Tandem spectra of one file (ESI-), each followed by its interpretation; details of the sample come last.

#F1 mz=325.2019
325.203(36.0) <precursor> / 307.190(19.9) / 244.127(3.5) / 243.124(53.6) / 226.117(7.5) / 225.113(100.0) <C12H17O4-> / 207.102(36.7) <C12H15O3-> / 201.114(4.3) <C10H17O4-> / 200.137(3.9) / 199.134(41.8) <C11H19O3-> / 197.118(4.2) <C11H17O3-> / 182.127(5.0) / 181.123(68.9) <C11H17O2-> / 163.113(21.5) <C11H15O-> / 153.128(3.8) / 137.097(7.8) <C9H13O-> / 127.113(3.9) / 125.097(71.8) <C8H13O-> / 123.082(11.3) <C8H11O-> / 109.066(4.0) <C7H9O-> / 99.009(31.2) <C4H3O3-> / 97.066(18.1) <C6H9O-> / 97.030(3.5) / 83.050(5.5) <C5H7O-> / 80.027(3.1) / 71.050(17.5) <C4H7O-> / 59.014(7.8) <C2H3O2-> / 57.034(7.1) <C3H5O->
Composition C18H29O5-; not identified further. Likely class: Fatty Acyls. (p = 1.00). Energy setting: 27.5.

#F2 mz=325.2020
325.205(21.4) <precursor> / 308.195(8.1) / 307.192(100.0) <C18H27O4- (loss of H2O)> / 293.177(3.4) / 289.181(6.1) / 281.212(9.9) / 279.197(3.3) / 249.186(8.6) / 227.129(3.8) / 215.129(4.7) <C11H19O4-> / 209.119(6.7) <C12H17O3-> / 207.175(3.7) / 167.144(4.8) <C11H19O-> / 155.108(8.8) <C9H15O2-> / 153.093(3.1) / 137.097(39.8) <C9H13O-> / 127.113(3.4) / 125.097(76.3) <C8H13O-> / 123.081(7.2) <C8H11O-> / 97.066(11.2) <C6H9O-> / 84.022(6.0) / 80.027(6.9) / 59.014(4.3) <C2H3O2-> / 57.034(4.6) <C3H5O->
Composition C18H29O5-; not identified further. (p = 1.00). Energy setting: 27.5.

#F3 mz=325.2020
325.202(87.2) <precursor> / 308.194(5.2) / 307.191(50.6) / 290.184(3.6) / 289.181(24.1) <C18H25O3- (loss of 2 H2O)> / 214.116(3.2) / 213.113(61.5) <C11H17O4-> / 202.116(4.3) / 201.113(100.0) <C10H17O4-> / 199.098(4.5) <C10H15O4-> / 195.102(4.2) / 171.103(19.4) <C9H15O3-> / 165.092(4.7) <C10H13O2-> / 155.108(5.1) <C9H15O2-> / 153.092(5.5) <C9H13O2-> / 151.112(4.8) <C10H15O-> / 141.092(3.9) / 137.097(12.0) <C9H13O-> / 127.113(14.1) <C8H15O-> / 125.097(35.2) <C8H13O-> / 123.082(3.6) / 111.082(25.4) <C7H11O-> / 97.066(3.5) / 57.034(6.2) <C3H5O->
Composition C18H29O5-; not identified further. (p = 1.00). Energy setting: 27.5.

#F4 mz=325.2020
325.202(29.4) <precursor> / 308.195(3.1) / 307.191(25.0) / 297.207(13.2) / 289.181(4.9) <C18H25O3- (loss of 2 H2O)> / 263.202(10.0) <C17H27O2- (loss of CH2O3)> / 229.144(3.1) / 227.129(11.1) <C12H19O4- (loss of C6H10O)> / 215.128(3.4) / 209.117(3.3) / 202.117(5.9) / 201.113(78.3) <C10H17O4-> / 199.133(4.7) / 199.098(3.2) / 187.098(12.6) <C9H15O4-> / 171.103(10.0) <C9H15O3-> / 169.086(3.3) / 155.107(4.9) <C9H15O2-> / 151.113(6.9) <C10H15O-> / 142.095(5.0) / 141.092(79.5) <C8H13O2-> / 137.097(3.3) / 127.113(5.8) <C8H15O-> / 126.101(4.7) / 125.097(100.0) <C8H13O-> / 123.081(11.1) <C8H11O-> / 115.077(3.8) / 97.066(14.9) <C6H9O-> / 73.030(9.4) <C3H5O2-> / 59.014(5.5) <C2H3O2-> / 57.034(6.1) <C3H5O->
Composition C18H29O5-; not identified further. (p = 1.00). Energy setting: 27.5.

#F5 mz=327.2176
327.218(100.0) <precursor> / 309.207(3.1) / 291.198(4.0) <C18H27O3- (loss of 2 H2O)> / 239.129(1.8) <C13H19O4- (loss of C5H12O)> / 229.144(10.6) <C12H21O4- (loss of C6H10O)> / 221.118(2.9) / 213.112(0.8) / 212.137(1.5) / 211.134(18.6) <C12H19O3-> / 209.118(1.3) <C12H17O3-> / 201.112(2.1) / 193.124(1.0) <C12H17O2-> / 185.118(1.2) / 183.139(4.2) <C11H19O2-> / 172.106(1.2) / 171.103(23.7) <C9H15O3-> / 165.128(0.9) / 155.108(1.5) <C9H15O2-> / 137.097(3.2) <C9H13O-> / 127.113(1.3) <C8H15O-> / 125.097(1.9) <C8H13O-> / 119.086(1.2) <C9H11-> / 97.066(5.3) <C6H9O-> / 97.029(1.0) <C5H5O2-> / 95.050(1.5) <C6H7O-> / 85.030(7.7) <C4H5O2-> / 83.050(2.0) <C5H7O-> / 71.050(1.1) <C4H7O-> / 71.014(2.6) <C3H3O2-> / 69.035(1.8) <C4H5O-> / 59.014(0.8) / 57.034(2.7) <C3H5O->
Composition C18H31O5-; not identified further. (p = 1.00). Energy setting: 27.5.

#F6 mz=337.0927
192.059(4.2) / 191.056(100.0) <C7H11O6-> / 173.046(9.8) <C7H9O5-> / 163.040(8.1) <C9H7O3-> / 119.050(7.8) / 93.035(20.9) <C6H5O-> / 87.009(5.8) / 85.030(5.5) / 67.019(3.3)
Level 3: C16H18O8 | [M-H]- | 1,3,4-trihydroxy-5-[(E)-3-(4-hydroxyphenyl)prop-2-enoyl]oxycyclohexane-1-carboxylic acid or isomer | O=C(C=Cc1ccc(O)cc1)OC1CC(O)(C(=O)O)CC(O)C1O. Energy setting: 27.5.

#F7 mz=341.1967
341.197(45.2) <precursor> / 323.186(22.3) / 305.176(19.5) / 287.166(14.2) <C18H23O3- (loss of 3 H2O)> / 252.133(4.3) / 251.129(17.6) <C14H19O4- (loss of C4H10O2)> / 239.128(4.3) / 235.133(4.6) / 227.129(12.9) <C12H19O4-> / 213.113(32.8) <C11H17O4-> / 210.121(8.5) / 209.118(100.0) <C12H17O3-> / 202.117(4.7) / 201.113(48.9) <C10H17O4-> / 197.119(11.3) <C11H17O3-> / 185.118(11.4) <C10H17O3-> / 171.103(11.6) <C9H15O3-> / 163.113(5.5) <C11H15O-> / 127.113(7.4) <C8H15O-> / 127.077(7.1) <C7H11O2-> / 125.097(15.4) <C8H13O-> / 125.061(6.2) <C7H9O2-> / 123.082(5.8) <C8H11O-> / 119.035(3.9) / 113.061(5.3) <C6H9O2-> / 109.066(20.3) <C7H9O-> / 101.025(4.3) <C4H5O3-> / 98.037(4.6) / 97.066(4.4) <C6H9O-> / 95.050(11.8) <C6H7O-> / 89.025(6.0) <C3H5O3-> / 83.050(10.7) <C5H7O-> / 81.034(5.8) <C5H5O-> / 71.050(7.7) <C4H7O-> / 71.014(9.2) <C3H3O2-> / 59.014(11.3) <C2H3O2->
C18H29O6-; most likely C18H30O6 as [M-H]-. No structure assigned. (p = 0.98). Energy setting: 27.5.

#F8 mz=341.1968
341.198(21.1) <precursor> / 323.187(14.8) <C18H27O5- (loss of H2O)> / 305.176(21.1) <C18H25O4- (loss of 2 H2O)> / 287.165(35.6) <C18H23O3- (loss of 3 H2O)> / 254.147(11.9) / 253.144(100.0) <C14H21O4- (loss of C4H8O2)> / 243.176(10.2) <C17H23O- (loss of CH6O5)> / 235.134(59.8) <C14H19O3-> / 211.134(5.8) <C12H19O3-> / 201.114(6.1) <C10H17O4-> / 199.134(7.0) <C11H19O3-> / 193.123(23.8) <C12H17O2-> / 191.144(7.4) <C13H19O-> / 189.129(6.9) <C13H17O-> / 173.046(6.9) <C7H9O5-> / 171.103(46.3) <C9H15O3-> / 151.076(18.8) <C9H11O2-> / 151.004(8.3) / 125.097(6.8) <C8H13O-> / 119.035(6.0) <C4H7O4-> / 111.045(11.5) <C6H7O2-> / 109.066(14.3) <C7H9O-> / 109.030(6.7) <C6H5O2-> / 101.025(7.2) <C4H5O3-> / 99.045(45.5) <C5H7O2-> / 97.029(8.8) <C5H5O2-> / 95.050(20.5) <C6H7O-> / 93.035(8.6) <C6H5O-> / 89.024(14.2) <C3H5O3-> / 83.050(25.5) <C5H7O-> / 81.035(40.1) <C5H5O-> / 71.050(48.6) <C4H7O-> / 71.014(14.3) <C3H3O2-> / 69.034(6.5) <C4H5O-> / 59.014(22.6) <C2H3O2-> / 57.034(9.8) <C3H5O->
C18H29O6-; most likely C18H30O6 as [M-H]-. No structure assigned. (p = 0.99). Energy setting: 27.5.

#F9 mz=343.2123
343.212(90.7) <precursor> / 325.202(11.1) <C18H29O5- (loss of H2O)> / 325.038(3.9) / 307.191(3.2) / 289.181(5.1) <C18H25O3- (loss of 3 H2O)> / 263.038(3.6) / 237.149(3.6) / 229.144(6.6) / 213.113(5.6) / 211.133(6.9) / 201.113(28.2) <C10H17O4-> / 172.106(5.6) / 171.103(100.0) <C9H15O3-> / 153.092(7.8) <C9H13O2-> / 135.082(7.9) <C9H11O-> / 123.082(4.7) <C8H11O-> / 116.929(17.9) / 115.921(17.5) / 105.071(3.5) / 99.926(10.8) / 85.030(4.9) <C4H5O2-> / 83.050(4.6) <C5H7O-> / 71.014(4.2) <C3H3O2-> / 69.035(15.9) <C4H5O-> / 61.988(6.4) / 59.014(3.6)
Composition C18H31O6-; not identified further. (p = 0.99). Energy setting: 27.5.

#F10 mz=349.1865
349.186(100.0) <precursor> / 331.176(2.3) / 188.137(1.9) / 187.134(35.9) <C10H19O3-> / 161.046(1.3) / 141.129(1.5) <C9H17O-> / 113.024(3.2) <C5H5O3-> / 111.009(1.2) / 101.024(8.2) <C4H5O3-> / 99.009(1.2) / 95.014(1.6) <C5H3O2-> / 89.024(2.4) <C3H5O3-> / 87.009(1.4) / 85.030(5.3) <C4H5O2-> / 83.014(3.3) <C4H3O2-> / 73.029(3.9) <C3H5O2-> / 72.993(1.5) <C2HO3-> / 71.014(14.0) <C3H3O2-> / 59.014(13.1) <C2H3O2-> / 58.006(1.2) / 57.034(1.3) / 55.019(1.8) <C3H3O->
C16H29O8-; most likely C16H30O8 as [M-H]-. No structure assigned. (p = 0.97). Energy setting: 27.5.
Possible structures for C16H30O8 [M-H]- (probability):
  CCCCCCCCC(OC1OC(CO)C(O)C(O)C1O)C(=O)O (in silico): 0.16
  none of these: 0.84

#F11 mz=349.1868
59.014(100.0) <C2H3O2->
Composition C16H29O8-; not identified further. (p = 1.00). Energy setting: 27.5.

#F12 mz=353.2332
335.222(21.8) / 312.225(5.7) / 311.223(35.9) <C18H31O4- (loss of C2H2O)> / 294.215(11.4) / 293.212(100.0) <C18H29O3- (loss of C2H4O2)> / 249.223(3.3) / 153.128(4.7) <C10H17O-> / 137.097(4.8) <C9H13O-> / 125.097(3.6) / 59.014(27.1) <C2H3O2->
Composition C20H33O5-; not identified further. (p = 1.00). Energy setting: 27.5.

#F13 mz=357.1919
357.191(6.2) <precursor> / 339.180(5.6) / 322.174(10.2) / 321.171(63.7) <C18H25O5- (loss of 2 H2O)> / 303.160(14.9) / 277.181(4.0) <C17H25O3- (loss of CH4O4)> / 229.108(17.5) <C11H17O5-> / 217.108(3.7) / 213.113(4.0) <C11H17O4-> / 202.117(4.9) / 201.113(100.0) <C10H17O4-> / 199.098(4.1) <C10H15O4-> / 187.098(6.4) <C9H15O4-> / 185.082(6.0) <C9H13O4-> / 171.103(34.5) <C9H15O3-> / 167.071(77.8) <C9H11O3-> / 155.108(3.1) / 155.071(4.4) <C8H11O3-> / 151.076(5.6) <C9H11O2-> / 149.061(3.2) / 141.056(4.6) <C7H9O3-> / 139.113(3.9) / 139.077(6.3) <C8H11O2-> / 138.032(4.9) / 137.097(3.4) / 137.061(23.4) <C8H9O2-> / 127.113(6.1) <C8H15O-> / 125.097(16.0) <C8H13O-> / 123.082(27.2) <C8H11O-> / 121.066(11.0) <C8H9O-> / 109.066(28.2) <C7H9O-> / 108.022(5.2) / 93.035(4.4) <C6H5O-> / 80.027(3.3) / 71.014(6.6) <C3H3O2-> / 59.014(3.6)
C18H29O7-; most likely C18H30O7 as [M-H]-. No structure assigned. (p = 0.99). Energy setting: 27.5.

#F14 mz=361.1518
241.108(5.2) <C12H17O5-> / 227.067(3.1) / 200.101(5.3) / 199.098(94.4) <C10H15O4-> / 156.111(6.2) / 155.108(100.0) <C9H15O2-> / 137.097(12.8) <C9H13O-> / 113.025(3.6) / 59.014(3.7)
C16H25O9-; most likely C16H26O9 as [M-H]-. No structure assigned. (p = 0.99). Energy setting: 27.5.
Possible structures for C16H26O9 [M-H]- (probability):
  CC(=CCCC(C)CC(=O)O)C(=O)OC1OC(CO)C(O)C(O)C1O (in silico): 0.07
  CC(CC=CCC(C)C(=O)OC1OC(CO)C(O)C(O)C1O)C(=O)O (in silico): 0.03
  none of these: 0.90

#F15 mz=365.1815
365.182(100.0) <precursor> / 347.172(14.2) <C16H27O8- (loss of H2O)> / 305.161(3.0) <C14H25O7- (loss of C2H4O2)> / 265.101(5.2) / 203.129(6.6) <C10H19O4-> / 185.118(2.9) <C10H17O3-> / 161.046(5.1) <C6H9O5-> / 151.023(6.2) / 125.061(2.2) / 125.007(6.0) / 113.025(6.2) <C5H5O3-> / 101.024(19.1) <C4H5O3-> / 99.009(2.7) / 89.024(4.4) <C3H5O3-> / 87.009(2.6) / 85.029(12.8) <C4H5O2-> / 83.014(5.2) <C4H3O2-> / 82.996(2.9) / 73.030(8.3) <C3H5O2-> / 71.014(19.6) <C3H3O2-> / 59.014(69.3) <C2H3O2-> / 55.019(2.2)
C16H29O9-; most likely C16H30O9 as [M-H]-. No structure assigned. (p = 0.94). Energy setting: 27.5.

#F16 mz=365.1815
365.181(100.0) <precursor> / 347.171(1.5) / 245.139(0.8) / 203.129(7.1) <C10H19O4-> / 199.787(0.5) / 185.118(1.5) <C10H17O3-> / 161.045(0.5) / 159.030(0.5) <C6H7O5-> / 157.123(3.1) <C9H17O2-> / 139.113(0.7) <C9H15O-> / 119.035(0.5) <C4H7O4-> / 113.024(3.6) <C5H5O3-> / 101.024(9.1) <C4H5O3-> / 99.009(1.4) <C4H3O3-> / 95.014(0.8) <C5H3O2-> / 89.025(3.0) <C3H5O3-> / 87.009(0.7) <C3H3O3-> / 85.029(4.8) <C4H5O2-> / 83.014(2.5) <C4H3O2-> / 73.029(3.5) <C3H5O2-> / 71.014(10.2) <C3H3O2-> / 59.014(12.1) <C2H3O2-> / 57.034(1.1) <C3H5O-> / 55.019(1.3) <C3H3O->
C16H29O9-; most likely C16H30O9 as [M-H]-. No structure assigned. Likely class: Fatty Acyls. (p = 0.93). Energy setting: 27.5.

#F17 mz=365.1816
365.181(100.0) <precursor> / 347.171(7.2) <C16H27O8- (loss of H2O)> / 305.160(5.8) <C14H25O7- (loss of C2H4O2)> / 186.056(12.4) / 161.046(3.9) <C6H9O5-> / 116.051(7.9) / 113.025(6.8) <C5H5O3-> / 101.024(15.3) <C4H5O3-> / 99.009(3.0) / 89.024(2.8) / 85.030(9.8) <C4H5O2-> / 83.014(4.3) <C4H3O2-> / 73.029(6.9) <C3H5O2-> / 71.014(14.7) <C3H3O2-> / 59.014(91.0) <C2H3O2->
C16H29O9-; most likely C16H30O9 as [M-H]-. No structure assigned. (p = 0.96). Energy setting: 27.5.

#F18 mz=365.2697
365.270(100.0) <precursor> / 334.244(1.2) / 333.244(5.0) <C21H33O3- (loss of CH4O)> / 303.817(1.1) / 296.873(0.9) / 283.264(2.6) <C18H35O2- (loss of C4H2O2)> / 247.170(1.1) <C16H23O2-> / 84.953(0.9) / 59.014(1.9) <C2H3O2->
Composition C22H37O4-; not identified further. (p = 0.99). Energy setting: 27.5.

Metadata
Organism listed for the study: Lycium chinense
Acquired on: Q Exactive
Study: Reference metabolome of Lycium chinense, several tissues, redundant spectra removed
